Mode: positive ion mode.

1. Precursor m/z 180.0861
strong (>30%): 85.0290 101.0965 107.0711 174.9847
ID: Composition C6H14NO5+; not identified further. Estimated probability 0.94. RT 13.5 min. Energy setting: 35.
Annotated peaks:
107.0711 = C4H11O3+
85.0290 = C4H5O2+

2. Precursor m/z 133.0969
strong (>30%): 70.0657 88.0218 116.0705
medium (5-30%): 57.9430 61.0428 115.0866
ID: Ion C5H13N2O2+, likely [M+H]+ of C5H12N2O2; structure open. Estimated probability 0.95. RT 13.5 min. Energy setting: 35.
Candidates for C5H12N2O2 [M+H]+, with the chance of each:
Ornithine, NCCCC(N)C(=O)O 26%
something else 74%
Annotated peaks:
116.0705 = C5H10NO2+
115.0866 = C5H11N2O+
70.0657 = C4H8N+

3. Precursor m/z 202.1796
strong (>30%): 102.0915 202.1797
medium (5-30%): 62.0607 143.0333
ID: Composition C11H24NO2+; not identified further. Estimated probability 0.97. RT 13.9 min. Energy setting: 35.
Candidates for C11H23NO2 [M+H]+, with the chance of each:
4-Hydroxy-1-(2-hydroxyethyl)-2,2,6,6-tetramethylpiperidine, CC1(C)CC(O)CC(C)(C)N1CCO 35%
something else 65%
Annotated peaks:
202.1797 = C11H24NO2+ (precursor)
102.0915 = C5H12NO+
62.0607 = C2H8NO+

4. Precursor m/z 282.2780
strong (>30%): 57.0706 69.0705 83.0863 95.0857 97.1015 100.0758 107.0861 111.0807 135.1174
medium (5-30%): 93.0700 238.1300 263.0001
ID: Composition C18H36NO+; not identified further. Estimated probability 1.00. RT 14.6 min. Energy setting: 35.
Annotated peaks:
135.1174 = C10H15+
111.0807 = C7H11O+
107.0861 = C8H11+
100.0758 = C5H10NO+
97.1015 = C7H13+
95.0857 = C7H11+
93.0700 = C7H9+
83.0863 = C6H11+
69.0705 = C5H9+
57.0706 = C4H9+

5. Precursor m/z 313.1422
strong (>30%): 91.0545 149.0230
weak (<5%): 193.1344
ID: Composition C19H21O4+; not identified further. Estimated probability 1.00. RT 15.0 min. Energy setting: 35.
Annotated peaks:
149.0230 = C8H5O3+
91.0545 = C7H7+

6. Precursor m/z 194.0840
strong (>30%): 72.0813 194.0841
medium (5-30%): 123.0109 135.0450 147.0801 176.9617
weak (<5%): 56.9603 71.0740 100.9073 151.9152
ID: Composition C7H16NO3S+; not identified further. Another ion of the same compound would help confirm this. Estimated probability 0.98. RT 15.0 min. Energy setting: 35.
Annotated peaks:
194.0841 = C7H16NO3S+ (precursor)
123.0109 = C3H7O3S+
72.0813 = C4H10N+

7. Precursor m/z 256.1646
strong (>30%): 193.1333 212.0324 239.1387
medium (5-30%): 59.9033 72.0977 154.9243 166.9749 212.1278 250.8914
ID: Ion C12H22N3O3+, likely [M+NH4]+ of C12H18N2O3; structure open. Estimated probability 0.92. RT 15.6 min. Energy setting: 35.
Annotated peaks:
239.1387 = C12H19N2O3+
212.1278 = C11H18NO3+
193.1333 = C11H17N2O+

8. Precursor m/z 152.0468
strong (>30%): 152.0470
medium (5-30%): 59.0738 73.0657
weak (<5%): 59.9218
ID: Composition C6H11KNO+; not identified further. Another ion of the same compound would help confirm this. Estimated probability 0.90. RT 18.0 min. Energy setting: 35.
Annotated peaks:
152.0470 = C6H11KNO+ (precursor)
73.0657 = C4H9O+

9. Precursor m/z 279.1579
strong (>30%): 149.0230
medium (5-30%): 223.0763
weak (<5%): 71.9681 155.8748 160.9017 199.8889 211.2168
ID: Composition C16H23O4+; not identified further. Class: Benzene and substituted derivatives. Estimated probability 0.99. RT 18.3 min. Energy setting: 35.
Candidates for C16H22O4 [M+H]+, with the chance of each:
Diisobutyl phthalate, CC(C)COC(=O)c1ccccc1C(=O)OCC(C)C 29%
Dibutyl phthalate, CCCCOC(=O)c1ccccc1C(=O)OCCCC 7%
Octyl hydrogen phthalate, CCCCCCCCOC(=O)c1ccccc1C(=O)O 6%
MEHP, CCCCC(CC)COC(=O)c1ccccc1C(=O)O 5%
something else 53%
Annotated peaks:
149.0230 = C8H5O3+

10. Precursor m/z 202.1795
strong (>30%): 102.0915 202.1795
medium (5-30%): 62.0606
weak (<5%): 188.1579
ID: Composition C11H24NO2+; not identified further. Estimated probability 0.98. RT 20.0 min. Energy setting: 35.
Candidates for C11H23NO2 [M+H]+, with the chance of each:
4-Hydroxy-1-(2-hydroxyethyl)-2,2,6,6-tetramethylpiperidine, CC1(C)CC(O)CC(C)(C)N1CCO 46%
something else 54%
Annotated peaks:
202.1795 = C11H24NO2+ (precursor)
102.0915 = C5H12NO+
62.0606 = C2H8NO+

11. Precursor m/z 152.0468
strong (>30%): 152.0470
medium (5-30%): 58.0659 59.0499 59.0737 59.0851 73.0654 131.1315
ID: Composition C6H11KNO+; not identified further. Another ion of the same compound would help confirm this. Estimated probability 0.90. RT 20.6 min. Energy setting: 35.
Annotated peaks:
152.0470 = C6H11KNO+ (precursor)
73.0654 = C4H9O+
59.0851 = C4H11+
59.0499 = C3H7O+
58.0659 = C3H8N+

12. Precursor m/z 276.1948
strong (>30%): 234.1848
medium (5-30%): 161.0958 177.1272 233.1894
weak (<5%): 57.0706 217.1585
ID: Composition C17H26NO2+; not identified further. Estimated probability 0.93. RT 22.7 min. Energy setting: 35.
Candidates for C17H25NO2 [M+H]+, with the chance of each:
CC(C)(C)c1cc(C2CC(=O)N2)cc(C(C)(C)C)c1O (in silico) 10%
3-(3,5-ditert-butyl-2-hydroxyphenyl)prop-2-enamide, CC(C)(C)c1cc(C=CC(N)=O)c(O)c(C(C)(C)C)c1 3%
something else 87%
Annotated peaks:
234.1848 = C15H24NO+
233.1894 = C16H25O+
217.1585 = C15H21O+
177.1272 = C12H17O+
161.0958 = C11H13O+
57.0706 = C4H9+

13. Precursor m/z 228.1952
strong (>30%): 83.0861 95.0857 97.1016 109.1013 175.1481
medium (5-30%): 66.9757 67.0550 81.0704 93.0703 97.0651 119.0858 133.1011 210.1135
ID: Composition C13H26NO2+; not identified further. Estimated probability 1.00. RT 22.8 min. Energy setting: 35.
Annotated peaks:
175.1481 = C13H19+
133.1011 = C10H13+
119.0858 = C9H11+
109.1013 = C8H13+
97.1016 = C7H13+
97.0651 = C6H9O+
95.0857 = C7H11+
93.0703 = C7H9+
83.0861 = C6H11+
81.0704 = C6H9+
67.0550 = C5H7+

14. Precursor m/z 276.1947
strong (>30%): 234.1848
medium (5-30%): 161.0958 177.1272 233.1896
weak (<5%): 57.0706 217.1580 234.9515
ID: Composition C17H26NO2+; not identified further. Estimated probability 0.93. RT 23.1 min. Energy setting: 35.
Candidates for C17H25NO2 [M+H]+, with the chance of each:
CC(C)(C)c1cc(C2CC(=O)N2)cc(C(C)(C)C)c1O (in silico) 10%
3-(3,5-ditert-butyl-2-hydroxyphenyl)prop-2-enamide, CC(C)(C)c1cc(C=CC(N)=O)c(O)c(C(C)(C)C)c1 3%
something else 87%
Annotated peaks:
234.1848 = C15H24NO+
233.1896 = C16H25O+
217.1580 = C15H21O+
177.1272 = C12H17O+
161.0958 = C11H13O+
57.0706 = C4H9+

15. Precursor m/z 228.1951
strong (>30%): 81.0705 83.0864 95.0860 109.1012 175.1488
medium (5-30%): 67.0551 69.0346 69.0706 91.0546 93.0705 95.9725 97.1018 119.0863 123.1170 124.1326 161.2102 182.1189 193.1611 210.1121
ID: Composition C13H26NO2+; not identified further. Estimated probability 1.00. RT 23.3 min. Energy setting: 35.
Annotated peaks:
175.1488 = C13H19+
123.1170 = C9H15+
119.0863 = C9H11+
109.1012 = C8H13+
97.1018 = C7H13+
95.0860 = C7H11+
93.0705 = C7H9+
91.0546 = C7H7+
83.0864 = C6H11+
81.0705 = C6H9+
69.0706 = C5H9+
67.0551 = C5H7+

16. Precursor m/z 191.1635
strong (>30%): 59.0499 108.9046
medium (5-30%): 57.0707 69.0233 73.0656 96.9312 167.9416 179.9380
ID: Ion C10H23O3+, likely [M+H]+ of C10H22O3; structure open. Class: Organooxygen compounds. Estimated probability 0.94. RT 24.1 min. Energy setting: 35.
Annotated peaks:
73.0656 = C4H9O+
59.0499 = C3H7O+
57.0707 = C4H9+

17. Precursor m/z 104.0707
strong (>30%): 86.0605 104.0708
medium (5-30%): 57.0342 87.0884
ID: Composition C4H10NO2+; not identified further. Estimated probability 0.93. RT 25.6 min. Energy setting: 35.
Candidates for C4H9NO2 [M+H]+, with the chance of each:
HBA, CC(O)CC(N)=O 17%
3-aminoisobutanoic acid, CC(CN)C(=O)O 11%
3-amino-2-hydroxybutanal, CC(N)C(O)C=O 5%
something else 67%
Annotated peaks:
104.0708 = C4H10NO2+ (precursor)
86.0605 = C4H8NO+
57.0342 = C3H5O+

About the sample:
Species: Mus musculus
Instrument: Thermo Q Exactive Orbitrap
Genotype: wild type dam
Material: maternal serum
Treatment: 13C-glucose infusion of dam for 3 hours
Health: normal pregnancy (euglycemic)
Time: embryonic day 15
Title: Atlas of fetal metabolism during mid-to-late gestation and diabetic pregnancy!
